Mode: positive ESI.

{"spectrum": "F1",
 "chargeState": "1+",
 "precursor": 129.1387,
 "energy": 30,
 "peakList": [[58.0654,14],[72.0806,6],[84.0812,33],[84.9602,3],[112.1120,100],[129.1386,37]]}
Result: Ion C7H17N2+, likely [M+H]+ of C7H16N2; structure open. Elutes at 662 s.
Candidates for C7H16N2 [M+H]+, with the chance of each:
3-pyrrolidin-1-ylpropan-1-amine, NCCCN1CCCC1 (23%)
other (77%)
Fragment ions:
58.0654 = C3H8N+ loss of C4H9N
72.0806 = C4H10N+ loss of C3H7N
84.0812 = C5H10N+ loss of C2H7N
112.1120 = C7H14N+ loss of NH3
129.1386 = precursor

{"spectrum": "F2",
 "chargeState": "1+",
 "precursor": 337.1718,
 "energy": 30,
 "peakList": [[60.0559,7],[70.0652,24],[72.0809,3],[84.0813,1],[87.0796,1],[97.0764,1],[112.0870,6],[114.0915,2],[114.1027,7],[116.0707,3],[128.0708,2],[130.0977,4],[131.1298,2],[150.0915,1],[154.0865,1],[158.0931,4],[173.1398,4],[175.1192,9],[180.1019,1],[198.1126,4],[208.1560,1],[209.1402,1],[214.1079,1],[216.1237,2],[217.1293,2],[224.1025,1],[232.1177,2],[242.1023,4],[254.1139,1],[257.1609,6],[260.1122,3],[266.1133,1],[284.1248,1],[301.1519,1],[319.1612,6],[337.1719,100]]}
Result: Ion formula C12H25N4O7+; adduct and structure open. Elutes at 666 s.
Fragment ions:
70.0652 = C4H8N+
72.0809 = C4H10N+
84.0813 = C5H10N+
112.0870 = C5H10N3+
114.0915 = C6H12NO+
114.1027 = C5H12N3+
116.0707 = C5H10NO2+
128.0708 = C6H10NO2+
130.0977 = C5H12N3O+
131.1298 = C5H15N4+
158.0931 = C6H12N3O2+
173.1398 = C7H17N4O+
175.1192 = C6H15N4O2+
180.1019 = C10H14NO2+
198.1126 = C10H16NO3+
214.1079 = C10H16NO4+
216.1237 = C10H18NO4+
217.1293 = C8H17N4O3+
232.1177 = C10H18NO5+
242.1023 = C11H16NO5+ loss of CH9N3O2
257.1609 = C11H21N4O3+ loss of CH4O4
319.1612 = C12H23N4O6+ loss of H2O
337.1719 = precursor

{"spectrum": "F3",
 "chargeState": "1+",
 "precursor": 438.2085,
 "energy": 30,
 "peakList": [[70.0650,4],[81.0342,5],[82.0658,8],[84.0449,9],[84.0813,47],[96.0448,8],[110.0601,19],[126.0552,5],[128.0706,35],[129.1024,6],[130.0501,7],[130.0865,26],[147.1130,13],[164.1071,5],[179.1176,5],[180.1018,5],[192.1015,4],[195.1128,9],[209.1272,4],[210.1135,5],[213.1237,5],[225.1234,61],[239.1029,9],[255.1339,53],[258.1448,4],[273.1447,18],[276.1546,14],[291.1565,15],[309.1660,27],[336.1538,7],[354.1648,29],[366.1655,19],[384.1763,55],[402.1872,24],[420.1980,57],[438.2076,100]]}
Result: Ion C17H32N3O10+, likely [M+H]+ of C17H31N3O10; structure open. Elutes at 662 s.
Fragment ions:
70.0650 = C4H8N+
81.0342 = C5H5O+
82.0658 = C5H8N+
84.0449 = C4H6NO+
84.0813 = C5H10N+
96.0448 = C5H6NO+
110.0601 = C6H8NO+
126.0552 = C6H8NO2+
128.0706 = C6H10NO2+
129.1024 = C6H13N2O+
130.0501 = C5H8NO3+
130.0865 = C6H12NO2+
147.1130 = C6H15N2O2+
164.1071 = C10H14NO+
179.1176 = C10H15N2O+
180.1018 = C10H14NO2+
192.1015 = C11H14NO2+
195.1128 = C10H15N2O2+
210.1135 = C11H16NO3+
213.1237 = C10H17N2O3+
225.1234 = C11H17N2O3+
239.1029 = C11H15N2O4+
255.1339 = C12H19N2O4+
258.1448 = C11H20N3O4+
273.1447 = C12H21N2O5+
309.1660 = C12H25N2O7+
366.1655 = C17H24N3O6+ loss of H8O4
384.1763 = C17H26N3O7+ loss of 3 H2O
402.1872 = C17H28N3O8+ loss of 2 H2O
420.1980 = C17H30N3O9+ loss of H2O
438.2076 = precursor

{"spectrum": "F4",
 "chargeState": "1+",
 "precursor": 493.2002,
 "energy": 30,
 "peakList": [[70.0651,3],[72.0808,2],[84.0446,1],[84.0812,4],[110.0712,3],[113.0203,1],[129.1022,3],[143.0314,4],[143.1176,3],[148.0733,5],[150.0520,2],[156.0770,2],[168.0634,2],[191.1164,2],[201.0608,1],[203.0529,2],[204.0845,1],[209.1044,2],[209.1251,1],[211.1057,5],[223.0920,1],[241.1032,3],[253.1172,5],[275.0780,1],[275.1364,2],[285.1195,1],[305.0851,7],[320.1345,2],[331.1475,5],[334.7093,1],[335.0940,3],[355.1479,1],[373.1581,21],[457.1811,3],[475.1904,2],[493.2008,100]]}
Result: Ion C18H34N2NaO12+, likely [M+Na]+ of C18H34N2O12; structure open. Elutes at 661 s.
Fragment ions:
70.0651 = C4H8N+
72.0808 = C4H10N+
84.0446 = C4H6NO+
84.0812 = C5H10N+
113.0203 = C3H6NaO3+
129.1022 = C6H13N2O+
143.0314 = C4H8NaO4+
143.1176 = C7H15N2O+
148.0733 = C7H11NNaO+
150.0520 = C6H9NNaO2+
168.0634 = C6H11NNaO3+
191.1164 = C9H16N2NaO+
201.0608 = C5H13O8+
203.0529 = C6H12NaO6+
204.0845 = C6H15NNaO5+
211.1057 = C8H16N2NaO3+
223.0920 = C7H15N2O6+
241.1032 = C7H17N2O7+
305.0851 = C10H18NaO9+
320.1345 = C13H22NO8+
331.1475 = C12H24N2NaO7+
335.0940 = C8H19N2O12+
355.1479 = C14H24N2NaO7+
373.1581 = C14H26N2NaO8+
475.1904 = C18H32N2NaO11+ loss of H2O
493.2008 = precursor

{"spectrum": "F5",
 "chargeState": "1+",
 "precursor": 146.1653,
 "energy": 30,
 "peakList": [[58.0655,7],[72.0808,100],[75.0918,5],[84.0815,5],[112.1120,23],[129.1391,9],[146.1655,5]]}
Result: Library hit: spermidine; C7H19N3; [M+H]+; NCCCCNCCCN. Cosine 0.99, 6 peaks. Elutes at 667 s.
Fragment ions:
58.0655 = C3H8N+ loss of C4H12N2
72.0808 = C4H10N+ (piece *CCCCN)
75.0918 = C3H11N2+ loss of C4H9N
129.1391 = C7H17N2+ loss of NH3
146.1655 = precursor

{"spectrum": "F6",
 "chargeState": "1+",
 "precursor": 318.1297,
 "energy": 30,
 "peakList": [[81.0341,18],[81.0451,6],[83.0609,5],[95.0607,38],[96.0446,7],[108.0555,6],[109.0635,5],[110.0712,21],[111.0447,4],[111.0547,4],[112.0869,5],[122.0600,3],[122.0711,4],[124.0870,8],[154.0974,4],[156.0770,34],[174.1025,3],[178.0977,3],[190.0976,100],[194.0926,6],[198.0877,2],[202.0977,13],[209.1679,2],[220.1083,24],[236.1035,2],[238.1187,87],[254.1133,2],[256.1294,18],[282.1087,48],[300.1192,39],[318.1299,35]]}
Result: Ion C12H20N3O7+, likely [M+H]+ of C12H19N3O7; structure open. Elutes at 662 s.
Candidates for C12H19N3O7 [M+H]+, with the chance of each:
<small>D</small>-Fructose-<small>L</small>-histidine, O=C(O)C(Cc1cnc[nH]1)NCC(=O)C(O)C(O)C(O)CO (20%)
N-(1-Deoxy-1-fructosyl)histidine, O=C(O)C(Cc1c[nH]cn1)NCC1(O)OC(CO)C(O)C1O (12%)
O=C(O)C(Cc1cnc[nH]1)NCC1(O)OCC(O)C(O)C1O (5%)
other (63%)
Fragment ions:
81.0341 = C5H5O+
81.0451 = C4H5N2+
83.0609 = C4H7N2+
95.0607 = C5H7N2+
96.0446 = C5H6NO+
108.0555 = C5H6N3+
110.0712 = C5H8N3+
111.0447 = C6H7O2+
112.0869 = C5H10N3+
122.0711 = C6H8N3+
124.0870 = C6H10N3+
154.0974 = C7H12N3O+
156.0770 = C6H10N3O2+
190.0976 = C10H12N3O+
194.0926 = C9H12N3O2+
202.0977 = C11H12N3O+
220.1083 = C11H14N3O2+ loss of CH6O5
238.1187 = C11H16N3O3+ loss of CH4O4
256.1294 = C11H18N3O4+ loss of CH2O3
282.1087 = C12H16N3O5+ loss of 2 H2O
300.1192 = C12H18N3O6+ loss of H2O
318.1299 = precursor

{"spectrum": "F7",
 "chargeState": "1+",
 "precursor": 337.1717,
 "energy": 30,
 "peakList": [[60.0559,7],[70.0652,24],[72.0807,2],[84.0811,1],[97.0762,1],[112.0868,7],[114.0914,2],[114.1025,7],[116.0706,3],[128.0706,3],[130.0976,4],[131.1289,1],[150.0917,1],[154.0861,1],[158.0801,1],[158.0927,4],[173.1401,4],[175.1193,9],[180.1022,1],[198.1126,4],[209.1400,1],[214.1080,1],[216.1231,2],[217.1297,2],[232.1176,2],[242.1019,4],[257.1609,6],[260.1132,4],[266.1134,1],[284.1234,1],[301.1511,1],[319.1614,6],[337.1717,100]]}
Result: Ion formula C12H25N4O7+; adduct and structure open. Elutes at 661 s.
Fragment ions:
70.0652 = C4H8N+
72.0807 = C4H10N+
84.0811 = C5H10N+
112.0868 = C5H10N3+
114.1025 = C5H12N3+
116.0706 = C5H10NO2+
128.0706 = C6H10NO2+
130.0976 = C5H12N3O+
131.1289 = C5H15N4+
150.0917 = C9H12NO+
158.0927 = C6H12N3O2+
173.1401 = C7H17N4O+
175.1193 = C6H15N4O2+
180.1022 = C10H14NO2+
198.1126 = C10H16NO3+
214.1080 = C10H16NO4+
216.1231 = C10H18NO4+
217.1297 = C8H17N4O3+
232.1176 = C10H18NO5+
242.1019 = C11H16NO5+ loss of CH9N3O2
257.1609 = C11H21N4O3+ loss of CH4O4
260.1132 = C11H18NO6+ loss of CH7N3O
266.1134 = C12H16N3O4+ loss of H9NO3
319.1614 = C12H23N4O6+ loss of H2O
337.1717 = precursor

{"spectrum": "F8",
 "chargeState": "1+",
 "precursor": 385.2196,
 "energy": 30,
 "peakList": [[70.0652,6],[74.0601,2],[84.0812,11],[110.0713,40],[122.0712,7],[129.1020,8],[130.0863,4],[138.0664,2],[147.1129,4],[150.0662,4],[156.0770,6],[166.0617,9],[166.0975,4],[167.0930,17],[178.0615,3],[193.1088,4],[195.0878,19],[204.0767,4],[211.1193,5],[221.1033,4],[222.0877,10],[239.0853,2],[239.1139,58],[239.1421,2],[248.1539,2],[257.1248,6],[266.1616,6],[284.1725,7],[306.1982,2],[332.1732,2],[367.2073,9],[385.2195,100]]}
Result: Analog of glycyl-l-histidyl-l-lysine (NCCCCC(NC(=O)C(Cc1c[nH]cn1)NC(=O)CN)C(=O)O); mass difference +44.0262, +C2H4O. 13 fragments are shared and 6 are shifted. Likely C16H28N6O5, observed as [M+H]+. The link is tentative. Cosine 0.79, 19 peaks. Elutes at 666 s.
Fragment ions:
84.0812 = C5H10N+
110.0713 = C5H8N3+
122.0712 = C6H8N3+
129.1020 = C6H13N2O+
130.0863 = C6H12NO2+
138.0664 = C6H8N3O+
147.1129 = C6H15N2O2+
150.0662 = C7H8N3O+
156.0770 = C6H10N3O2+
166.0617 = C7H8N3O2+
166.0975 = C8H12N3O+
167.0930 = C7H11N4O+
178.0615 = C8H8N3O2+
195.0878 = C8H11N4O2+
211.1193 = C9H15N4O2+
221.1033 = C10H13N4O2+
222.0877 = C10H12N3O3+
239.1139 = C10H15N4O3+
257.1248 = C10H17N4O4+
266.1616 = C12H20N5O2+
284.1725 = C12H22N5O3+
385.2195 = precursor

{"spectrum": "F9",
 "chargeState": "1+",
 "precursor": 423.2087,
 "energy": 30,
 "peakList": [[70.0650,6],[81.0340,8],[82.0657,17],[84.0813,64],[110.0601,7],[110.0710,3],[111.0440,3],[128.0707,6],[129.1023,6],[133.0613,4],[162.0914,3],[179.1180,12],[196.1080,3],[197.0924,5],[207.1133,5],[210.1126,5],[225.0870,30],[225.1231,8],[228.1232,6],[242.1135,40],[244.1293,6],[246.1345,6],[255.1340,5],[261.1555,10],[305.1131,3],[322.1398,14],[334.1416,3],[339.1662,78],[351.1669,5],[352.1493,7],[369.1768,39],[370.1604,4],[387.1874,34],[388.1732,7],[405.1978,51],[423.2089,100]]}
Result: Ion C16H31N4O9+, likely [M+H]+ of C16H30N4O9; structure open. Elutes at 664 s.
Candidates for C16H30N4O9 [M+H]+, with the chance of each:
NC(=O)CC(NC(=O)C(N)CCCCNCC(=O)C(O)C(O)C(O)CO)C(=O)O (in silico) (17%)
other (83%)
Fragment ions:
70.0650 = C4H8N+
81.0340 = C5H5O+
82.0657 = C5H8N+
84.0813 = C5H10N+
110.0601 = C6H8NO+
128.0707 = C6H10NO2+
129.1023 = C6H13N2O+
133.0613 = C4H9N2O3+
179.1180 = C10H15N2O+
197.0924 = C9H13N2O3+
207.1133 = C11H15N2O2+
210.1126 = C11H16NO3+
225.0870 = C10H13N2O4+
225.1231 = C11H17N2O3+
228.1232 = C11H18NO4+
242.1135 = C10H16N3O4+
244.1293 = C10H18N3O4+
246.1345 = C11H20NO5+
255.1340 = C12H19N2O4+
261.1555 = C10H21N4O4+
322.1398 = C15H20N3O5+
351.1669 = C16H23N4O5+ loss of H8O4
369.1768 = C16H25N4O6+ loss of 3 H2O
370.1604 = C16H24N3O7+ loss of 2 H2O + NH3
387.1874 = C16H27N4O7+ loss of 2 H2O
405.1978 = C16H29N4O8+ loss of H2O
423.2089 = precursor

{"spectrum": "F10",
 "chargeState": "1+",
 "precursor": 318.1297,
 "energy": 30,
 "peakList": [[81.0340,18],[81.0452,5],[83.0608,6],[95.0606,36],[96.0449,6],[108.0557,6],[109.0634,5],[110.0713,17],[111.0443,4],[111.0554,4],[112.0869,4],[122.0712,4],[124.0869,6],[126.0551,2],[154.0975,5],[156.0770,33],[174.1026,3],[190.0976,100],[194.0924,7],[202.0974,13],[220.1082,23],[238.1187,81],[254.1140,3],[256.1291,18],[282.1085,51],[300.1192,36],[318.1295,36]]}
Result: Ion C12H20N3O7+, likely [M+H]+ of C12H19N3O7; structure open. Elutes at 666 s.
Candidates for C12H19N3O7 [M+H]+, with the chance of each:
<small>D</small>-Fructose-<small>L</small>-histidine, O=C(O)C(Cc1cnc[nH]1)NCC(=O)C(O)C(O)C(O)CO (20%)
N-(1-Deoxy-1-fructosyl)histidine, O=C(O)C(Cc1c[nH]cn1)NCC1(O)OC(CO)C(O)C1O (12%)
O=C(O)C(Cc1cnc[nH]1)NCC1(O)OCC(O)C(O)C1O (5%)
other (63%)
Fragment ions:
81.0340 = C5H5O+
81.0452 = C4H5N2+
83.0608 = C4H7N2+
95.0606 = C5H7N2+
96.0449 = C5H6NO+
108.0557 = C5H6N3+
110.0713 = C5H8N3+
112.0869 = C5H10N3+
122.0712 = C6H8N3+
124.0869 = C6H10N3+
154.0975 = C7H12N3O+
156.0770 = C6H10N3O2+
190.0976 = C10H12N3O+
194.0924 = C9H12N3O2+
202.0974 = C11H12N3O+
220.1082 = C11H14N3O2+ loss of CH6O5
238.1187 = C11H16N3O3+ loss of CH4O4
256.1291 = C11H18N3O4+ loss of CH2O3
282.1085 = C12H16N3O5+ loss of 2 H2O
300.1192 = C12H18N3O6+ loss of H2O
318.1295 = precursor

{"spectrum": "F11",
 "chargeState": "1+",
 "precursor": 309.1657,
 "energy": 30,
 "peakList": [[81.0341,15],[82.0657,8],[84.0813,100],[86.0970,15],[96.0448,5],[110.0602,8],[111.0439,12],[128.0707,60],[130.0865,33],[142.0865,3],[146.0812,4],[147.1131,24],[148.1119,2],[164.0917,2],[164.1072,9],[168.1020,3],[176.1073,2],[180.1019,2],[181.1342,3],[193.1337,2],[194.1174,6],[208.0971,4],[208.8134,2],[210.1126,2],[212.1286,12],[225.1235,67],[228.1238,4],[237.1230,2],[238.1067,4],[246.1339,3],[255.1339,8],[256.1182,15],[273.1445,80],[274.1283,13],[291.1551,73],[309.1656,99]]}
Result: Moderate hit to fructosyl-lysine, C(N)(CCCCNCC(=O)C(O)C(O)C(O)CO)C(=O)O; C12H24N2O7 as [M+H]+. The formula is firmer than the structure. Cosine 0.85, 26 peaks. Elutes at 663 s.
Fragment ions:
81.0341 = C5H5O+
82.0657 = C5H8N+
84.0813 = C5H10N+
86.0970 = C5H12N+
96.0448 = C5H6NO+
110.0602 = C6H8NO+
111.0439 = C6H7O2+
128.0707 = C6H10NO2+
130.0865 = C6H12NO2+
146.0812 = C6H12NO3+
147.1131 = C6H15N2O2+
148.1119 = C10H14N+
164.1072 = C10H14NO+
176.1073 = C11H14NO+
180.1019 = C10H14NO2+
193.1337 = C11H17N2O+
194.1174 = C11H16NO2+
212.1286 = C11H18NO3+ loss of CH7NO4
225.1235 = C11H17N2O3+ loss of CH8O4
237.1230 = C12H17N2O3+ loss of H8O4
255.1339 = C12H19N2O4+ loss of 3 H2O
256.1182 = C12H18NO5+ loss of 2 H2O + NH3
273.1445 = C12H21N2O5+ loss of 2 H2O
291.1551 = C12H23N2O6+ loss of H2O
309.1656 = precursor

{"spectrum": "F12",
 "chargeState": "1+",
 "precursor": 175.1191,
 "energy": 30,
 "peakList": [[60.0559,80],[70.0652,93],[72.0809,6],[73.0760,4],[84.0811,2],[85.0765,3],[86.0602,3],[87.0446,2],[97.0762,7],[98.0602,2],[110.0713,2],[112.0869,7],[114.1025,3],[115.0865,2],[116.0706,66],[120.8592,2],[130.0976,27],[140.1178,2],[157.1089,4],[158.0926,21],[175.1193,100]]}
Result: Neutral formula C6H14N4O2 ([M+H]+); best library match Arginine, SMILES N=C(N)NCCCC(N)C(=O)O. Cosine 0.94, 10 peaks. Elutes at 663 s.
Fragment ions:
70.0652 = C4H8N+
72.0809 = C4H10N+
112.0869 = C5H10N3+ loss of CH5NO2
114.1025 = C5H12N3+ loss of CH3NO2
115.0865 = C5H11N2O+ loss of CH4N2O
116.0706 = C5H10NO2+ (piece *CCCC(N)C(=O)O)
130.0976 = C5H12N3O+ loss of CH3NO
157.1089 = C6H13N4O+ loss of H2O
158.0926 = C6H12N3O2+ loss of NH3
175.1193 = precursor

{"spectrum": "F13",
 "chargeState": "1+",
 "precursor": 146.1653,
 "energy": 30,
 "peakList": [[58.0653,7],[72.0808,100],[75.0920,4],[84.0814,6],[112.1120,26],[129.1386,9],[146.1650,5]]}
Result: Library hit: spermidine; C7H19N3; [M+H]+; NCCCNCCCCN. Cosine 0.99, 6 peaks. Elutes at 663 s.
Fragment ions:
58.0653 = C3H8N+ loss of C4H12N2
72.0808 = C4H10N+ (piece *CCCCN)
75.0920 = C3H11N2+ loss of C4H9N
129.1386 = C7H17N2+ loss of NH3
146.1650 = precursor

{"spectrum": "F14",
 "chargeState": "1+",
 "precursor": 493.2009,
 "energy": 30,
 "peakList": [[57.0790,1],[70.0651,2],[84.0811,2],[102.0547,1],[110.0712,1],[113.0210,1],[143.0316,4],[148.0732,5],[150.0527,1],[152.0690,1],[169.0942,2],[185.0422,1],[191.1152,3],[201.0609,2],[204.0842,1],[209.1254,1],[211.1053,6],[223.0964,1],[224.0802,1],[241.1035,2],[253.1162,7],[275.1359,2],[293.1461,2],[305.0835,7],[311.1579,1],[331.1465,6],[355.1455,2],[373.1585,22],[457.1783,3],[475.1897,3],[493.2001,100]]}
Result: Ion C18H34N2NaO12+, likely [M+Na]+ of C18H34N2O12; structure open. Elutes at 666 s.
Fragment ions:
70.0651 = C4H8N+
84.0811 = C5H10N+
102.0547 = C4H8NO2+
113.0210 = C3H6NaO3+
143.0316 = C4H8NaO4+
148.0732 = C7H11NNaO+
150.0527 = C6H9NNaO2+
152.0690 = C6H11NNaO2+
169.0942 = C6H14N2NaO2+
185.0422 = C6H10NaO5+
191.1152 = C9H16N2NaO+
201.0609 = C5H13O8+
204.0842 = C6H15NNaO5+
209.1254 = C9H18N2NaO2+
211.1053 = C8H16N2NaO3+
241.1035 = C7H17N2O7+
253.1162 = C10H18N2NaO4+
305.0835 = C7H17N2O11+
311.1579 = C13H24N2NaO5+
373.1585 = C14H26N2NaO8+
475.1897 = C18H32N2NaO11+ loss of H2O
493.2001 = precursor

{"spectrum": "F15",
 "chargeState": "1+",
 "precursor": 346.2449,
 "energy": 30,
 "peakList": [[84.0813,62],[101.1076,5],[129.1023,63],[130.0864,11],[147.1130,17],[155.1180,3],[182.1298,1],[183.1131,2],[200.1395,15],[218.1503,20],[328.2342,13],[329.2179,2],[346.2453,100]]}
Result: Ion C15H32N5O4+, likely [M+H]+ of C15H31N5O4; structure open. Elutes at 668 s.
Candidates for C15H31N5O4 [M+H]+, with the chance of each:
lysylalanyllysine, CC(NC(=O)C(N)CCCCN)C(=O)NC(CCCCN)C(=O)O (46%)
other (54%)
Fragment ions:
84.0813 = C5H10N+
101.1076 = C5H13N2+
129.1023 = C6H13N2O+
130.0864 = C6H12NO2+
147.1130 = C6H15N2O2+
155.1180 = C8H15N2O+
200.1395 = C9H18N3O2+
218.1503 = C9H20N3O3+
328.2342 = C15H30N5O3+ loss of H2O
346.2453 = precursor

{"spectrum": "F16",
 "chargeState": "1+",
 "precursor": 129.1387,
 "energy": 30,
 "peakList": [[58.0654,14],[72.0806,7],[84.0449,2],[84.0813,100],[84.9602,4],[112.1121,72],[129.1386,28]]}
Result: Ion formula C7H17N2+; adduct and structure open. Possibly formed in the source. Elutes at 667 s.
Fragment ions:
58.0654 = C3H8N+ loss of C4H9N
72.0806 = C4H10N+ loss of C3H7N
84.0813 = C5H10N+ loss of C2H7N
112.1121 = C7H14N+ loss of NH3
129.1386 = precursor

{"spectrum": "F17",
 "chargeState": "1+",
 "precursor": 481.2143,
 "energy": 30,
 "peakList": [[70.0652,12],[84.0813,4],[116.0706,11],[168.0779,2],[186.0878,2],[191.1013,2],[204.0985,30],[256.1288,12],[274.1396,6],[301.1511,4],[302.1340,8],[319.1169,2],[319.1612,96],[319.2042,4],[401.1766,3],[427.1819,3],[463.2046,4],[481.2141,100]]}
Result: Ion C18H33N4O11+, likely [M+H]+ of C18H32N4O11; structure open. Likely class: Carboxylic acids and derivatives. Elutes at 664 s.
Candidates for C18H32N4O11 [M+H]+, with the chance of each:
NC(CCCN=C1NC(=O)C(CC(O)C(O)COC2OC(CO)C(O)C(O)C2O)N1)C(=O)O (in silico) (10%)
other (90%)
Fragment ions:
70.0652 = C4H8N+
84.0813 = C5H10N+
116.0706 = C5H10NO2+
204.0985 = C7H14N3O4+
256.1288 = C11H18N3O4+
274.1396 = C11H20N3O5+
301.1511 = C12H21N4O5+
302.1340 = C12H20N3O6+
319.1612 = C12H23N4O6+
481.2141 = precursor

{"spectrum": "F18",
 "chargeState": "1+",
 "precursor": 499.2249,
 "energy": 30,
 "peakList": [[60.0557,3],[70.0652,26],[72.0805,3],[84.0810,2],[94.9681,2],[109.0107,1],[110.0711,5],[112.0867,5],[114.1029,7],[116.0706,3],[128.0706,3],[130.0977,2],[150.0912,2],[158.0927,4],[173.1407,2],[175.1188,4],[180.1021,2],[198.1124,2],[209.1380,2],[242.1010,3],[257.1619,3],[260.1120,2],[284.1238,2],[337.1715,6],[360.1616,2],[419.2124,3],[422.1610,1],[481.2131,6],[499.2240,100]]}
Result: Ion C18H35N4O12+, likely [M+H]+ of C18H34N4O12; structure open. Elutes at 665 s.
Candidates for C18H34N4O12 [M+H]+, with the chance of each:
N2-Maltulosylarginine, N=C(N)NCCCC(NCC1(O)OCC(OC2OC(CO)C(O)C(O)C2O)C(O)C1O)C(=O)O (10%)
NC(N)=NCCCC(NCC1(O)OCC(O)C(OC2OC(CO)C(O)C(O)C2O)C1O)C(=O)O (9%)
other (81%)
Fragment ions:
70.0652 = C4H8N+
72.0805 = C4H10N+
84.0810 = C5H10N+
110.0711 = C5H8N3+
112.0867 = C5H10N3+
114.1029 = C5H12N3+
116.0706 = C5H10NO2+
128.0706 = C6H10NO2+
130.0977 = C5H12N3O+
150.0912 = C9H12NO+
158.0927 = C6H12N3O2+
173.1407 = C7H17N4O+
175.1188 = C6H15N4O2+
180.1021 = C10H14NO2+
198.1124 = C10H16NO3+
209.1380 = C9H21O5+
242.1010 = C9H14N4O4+•
257.1619 = C11H21N4O3+
337.1715 = C12H25N4O7+
360.1616 = C11H26N3O10+
481.2131 = C18H33N4O11+ loss of H2O
499.2240 = precursor

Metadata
MS platform: Thermo Q Exactive HF hybrid Orbitrap
Run details: run type: pooled QC; material: Feces; chromatography: HILIC; XBridge BEH Amide (100 x 2.1mm,2.5um)
Study: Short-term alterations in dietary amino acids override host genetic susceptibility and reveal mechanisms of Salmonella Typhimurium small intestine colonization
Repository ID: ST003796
